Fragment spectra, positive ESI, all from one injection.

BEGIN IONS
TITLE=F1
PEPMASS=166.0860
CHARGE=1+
93.069 3 C7H9+ loss of C2H3NO2
103.054 15 C8H7+ loss of CH5NO2
107.049 2 C7H7O+ loss of C2H5NO
120.081 100 C8H10N+ loss of CH2O2
END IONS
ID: Neutral formula C9H11NO2 ([M+H]+); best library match Phenylalanine, SMILES NC(Cc1ccccc1)C(=O)O. RT = 12.6 min CE 50.

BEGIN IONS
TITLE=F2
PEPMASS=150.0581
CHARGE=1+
56.049 100 C3H6N+ loss of C2H6O2S
61.011 70 C2H5S+ loss of C3H7NO2
74.024 6 C2H4NO2+ loss of C3H8S
74.060 5 C3H8NO+ loss of C2H4OS
87.026 9 C4H7S+ loss of CH5NO2
100.127 3
102.055 13 C4H8NO2+ loss of CH4S
104.053 32 C4H10NS+ loss of CH2O2
133.032 21 C5H9O2S+ loss of NH3
150.057 3 C5H12NO2S+ (precursor)
END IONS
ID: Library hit: Methionine; C5H11NO2S; [M+H]+; CSCCC(N)C(=O)O. RT = 12.6 min CE 50.

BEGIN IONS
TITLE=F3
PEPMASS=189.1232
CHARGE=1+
44.049 28 C2H6N+ loss of C6H11NO3
60.999 11
72.081 67 C4H10N+ loss of C4H7NO3
84.081 15 C5H10N+ loss of C3H7NO3
86.060 59 C4H8NO+ loss of C4H9NO2
86.096 100 C5H12N+ loss of C3H5NO3
100.076 14 C5H10NO+ loss of C3H7NO2
120.081 15
END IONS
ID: The ion is C8H17N2O3+. May be an in-source fragment. RT = 12.6 min CE 50.

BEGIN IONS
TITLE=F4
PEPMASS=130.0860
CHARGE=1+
56.050 4
84.044 23 C4H6NO+ loss of C2H6O
84.081 100 C5H10N+ loss of CH2O2
85.084 3
130.086 23 C6H12NO2+ (precursor)
END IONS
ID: The ion is C6H12NO2+. Likely class: Carboxylic acids and derivatives. May be an in-source fragment. RT = 12.6 min CE 50.

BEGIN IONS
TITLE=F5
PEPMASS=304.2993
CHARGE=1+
58.065 33 C3H8N+
59.046 4
68.082 3
84.081 22 C5H10N+
85.084 6
91.054 100 C7H7+
129.102 13
130.106 12
212.237 19 C14H30N+ loss of C7H8
304.299 29 C21H38N+ (precursor)
END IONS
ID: Benzododecinium, CCCCCCCCCCCC[N+](C)(C)Cc1ccccc1 or a close isomer (C21H38N, [M]+). RT = 12.6 min CE 50.
Possible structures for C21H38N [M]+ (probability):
Benzododecinium, CCCCCCCCCCCC[N+](C)(C)Cc1ccccc1 (0.94)
none of these (0.06)

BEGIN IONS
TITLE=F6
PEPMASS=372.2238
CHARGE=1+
70.065 100 C4H8N+
84.081 22 C5H10N+
101.071 3
127.086 12 C6H11N2O+
129.102 11 C6H13N2O+
130.086 8 C6H12NO2+
147.113 10 C6H15N2O2+
155.081 5 C7H11N2O2+
226.155 6 C11H20N3O2+ loss of C5H10N2O3
244.165 19 C11H22N3O3+ loss of C5H8N2O2
301.187 11 C13H25N4O4+ loss of C3H5NO
372.224 10 C16H30N5O5+ (precursor)
END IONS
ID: C16H30N5O5+; most likely C16H29N5O5 as [M+H]+. No structure assigned. Likely class: Polypeptides. RT = 12.5 min CE 50.
Possible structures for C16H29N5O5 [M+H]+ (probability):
CC(N)C(=O)NCC(=O)N1CCCC1C(=O)NC(CCCCN)C(=O)O (in silico) (0.23)
none of these (0.77)

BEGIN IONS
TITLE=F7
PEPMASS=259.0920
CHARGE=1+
56.049 6 C3H6N+
84.044 100 C4H6NO+ loss of C6H9NO5
102.055 6 C4H8NO2+ loss of C6H7NO4
130.050 14 C5H8NO3+ loss of C5H7NO3
143.147 3
143.912 4
148.061 7 C5H10NO4+ loss of C5H5NO2
END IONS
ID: The ion is C10H15N2O6+. Likely class: Carboxylic acids and derivatives. RT = 12.6 min CE 50.

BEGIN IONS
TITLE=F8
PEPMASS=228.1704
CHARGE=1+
55.054 2
70.065 100 C4H8N+ loss of C7H14N2O2
72.081 13 C4H10N+ loss of C7H12N2O2
84.081 13 C5H10N+ loss of C6H12N2O2
85.084 3
129.102 5 C6H13N2O+ loss of C5H9NO
130.106 5
END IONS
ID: C11H22N3O2+; most likely C11H21N3O2 as [M+H]+. No structure assigned. RT = 12.6 min CE 50.

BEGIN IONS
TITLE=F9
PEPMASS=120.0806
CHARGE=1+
42.034 2
56.049 14 C3H6N+ loss of C5H4
74.060 13
77.038 3 C6H5+ loss of C2H5N
91.054 4 C7H7+ loss of CH3N
93.070 9 C7H9+ loss of HCN
95.049 2
102.055 3
103.054 54 C8H7+ loss of NH3
105.044 2
118.064 1
120.081 100 C8H10N+ (precursor)
END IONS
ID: The ion is C8H10N+. May be an in-source fragment. RT = 12.6 min CE 50.

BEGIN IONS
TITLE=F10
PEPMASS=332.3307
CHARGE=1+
58.065 38 C3H8N+
91.054 100 C7H7+
240.268 21 C16H34N+ loss of C7H8
332.331 34 C23H42N+ (precursor)
END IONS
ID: Benzyl-dimethyl-tetradecylammonium, CCCCCCCCCCCCCC[N+](C)(C)Cc1ccccc1 or a close isomer (C23H42N, [M]+). RT = 12.6 min CE 50.
Possible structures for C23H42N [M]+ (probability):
Benzyl-dimethyl-tetradecylammonium, CCCCCCCCCCCCCC[N+](C)(C)Cc1ccccc1 (0.97)
none of these (0.03)

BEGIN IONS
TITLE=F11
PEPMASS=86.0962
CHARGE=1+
41.038 27 C3H5+ loss of C2H7N
42.034 4 C2H4N+ loss of C3H8
43.054 26 C3H7+ loss of C2H5N
44.049 81 C2H6N+ loss of C3H6
57.057 7
58.065 3
69.033 4
69.070 28 C5H9+ loss of NH3
86.096 100 C5H12N+ (precursor)
END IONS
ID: The ion is C5H12N+. May be an in-source fragment. RT = 12.6 min CE 50.

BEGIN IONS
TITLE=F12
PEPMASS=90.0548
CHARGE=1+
44.049 100 C2H6N+ loss of CH2O2
90.055 5 C3H8NO2+ (precursor)
END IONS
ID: The ion is C3H8NO2+. RT = 12.6 min CE 50.
Possible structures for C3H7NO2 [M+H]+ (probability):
Alanine, CC(N)C(=O)O (0.05)
Sarcosine, CNCC(=O)O (0.04)
beta-Alanine, NCCC(=O)O (0.03)
none of these (0.88)

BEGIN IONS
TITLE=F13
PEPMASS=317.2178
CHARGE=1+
70.065 11 C4H8N+
72.081 48 C4H10N+
84.081 100 C5H10N+
129.102 65 C6H13N2O+ loss of C8H16N2O3
130.086 16 C6H12NO2+ loss of C8H17N3O2
147.113 13 C6H15N2O2+ loss of C8H14N2O2
171.994 7
175.120 7 C6H15N4O2+ loss of C8H14O2
218.150 15 C9H20N3O3+ loss of C5H9NO
END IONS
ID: C14H29N4O4+; most likely C14H28N4O4 as [M+H]+. No structure assigned. RT = 12.6 min CE 50.
Possible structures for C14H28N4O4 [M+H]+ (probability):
alanylvalyllysine, CC(N)C(=O)NC(C(=O)NC(CCCCN)C(=O)O)C(C)C (0.15)
none of these (0.85)

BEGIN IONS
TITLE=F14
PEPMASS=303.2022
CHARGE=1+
59.944 3
72.081 4 C4H10N+
84.081 98 C5H10N+
129.102 100 C6H13N2O+ loss of C7H14N2O3
169.098 4 C8H13N2O2+ loss of C5H14N2O2
186.124 9 C8H16N3O2+ loss of C5H11NO2
204.135 3
END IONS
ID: C13H27N4O4+; most likely C13H26N4O4 as [M+H]+. No structure assigned. RT = 12.6 min CE 50.
Possible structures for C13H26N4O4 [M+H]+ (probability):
Lys-Val-Gly, CC(C)C(NC(=O)C(N)CCCCN)C(=O)NCC(=O)O (0.10)
glycylvalyllysine, CC(C)C(NC(=O)CN)C(=O)NC(CCCCN)C(=O)O (0.09)
none of these (0.81)

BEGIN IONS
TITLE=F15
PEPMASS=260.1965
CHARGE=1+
56.050 4 C3H6N+
84.044 9
84.081 100 C5H10N+ loss of C7H16N2O3
85.048 7
86.096 26 C5H12N+ loss of C7H14N2O3
129.103 9 C6H13N2O+ loss of C6H13NO2
130.086 11 C6H12NO2+ loss of C6H14N2O
147.112 10 C6H15N2O2+ loss of C6H11NO
243.169 3
END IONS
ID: Putatively H-Lys-Leu-OH (C12H25N3O3, [M+H]+): CC(C)CC(NC(=O)C(N)CCCCN)C(=O)O The spectrum does not separate it from Lysyl-Isoleucine (CCC(C)C(NC(=O)C(N)CCCCN)C(=O)O). RT = 12.6 min CE 50.

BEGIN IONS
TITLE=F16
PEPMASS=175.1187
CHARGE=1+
60.056 32
70.065 100 C4H8N+ loss of C2H7N3O2
72.081 4 C4H10N+ loss of C2H5N3O2
112.086 3 C5H10N3+ loss of CH5NO2
116.070 16 C5H10NO2+ (piece *CCCC(N)C(=O)O)
130.097 9 C5H12N3O+ loss of CH3NO
158.092 4 C6H12N3O2+ loss of NH3
175.119 10 C6H15N4O2+ (precursor)
END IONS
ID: Putatively Arginine (C6H14N4O2, [M+H]+): N=C(N)NCCCC(N)C(=O)O. RT = 12.6 min CE 50.

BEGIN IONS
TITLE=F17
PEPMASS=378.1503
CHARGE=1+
70.065 64 C4H8N+
73.087 26
74.060 59 C3H8NO+
77.895 26
84.044 100 C4H6NO+
102.055 35 C4H8NO2+
140.071 41 C7H10NO2+
203.103 40 C8H15N2O4+ loss of C6H9NO5
266.029 26
END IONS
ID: C14H24N3O9+; most likely C14H23N3O9 as [M+H]+. No structure assigned. RT = 12.6 min CE 50.
Possible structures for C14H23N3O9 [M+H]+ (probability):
Thr-Glu-Glu, CC(O)C(N)C(=O)NC(CCC(=O)O)C(=O)NC(CCC(=O)O)C(=O)O (0.52)
none of these (0.48)

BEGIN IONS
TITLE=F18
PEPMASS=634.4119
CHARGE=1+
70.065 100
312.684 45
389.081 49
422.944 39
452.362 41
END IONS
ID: Unassigned. RT = 12.6 min CE 50.

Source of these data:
Sample origin: Escherichia coli
Instrument: Thermo Orbitrap Exploris 240
Treatment: untreated growth control
Material: culture supernatant
Strain: clinical isolate
Time: 4 h
Dataset: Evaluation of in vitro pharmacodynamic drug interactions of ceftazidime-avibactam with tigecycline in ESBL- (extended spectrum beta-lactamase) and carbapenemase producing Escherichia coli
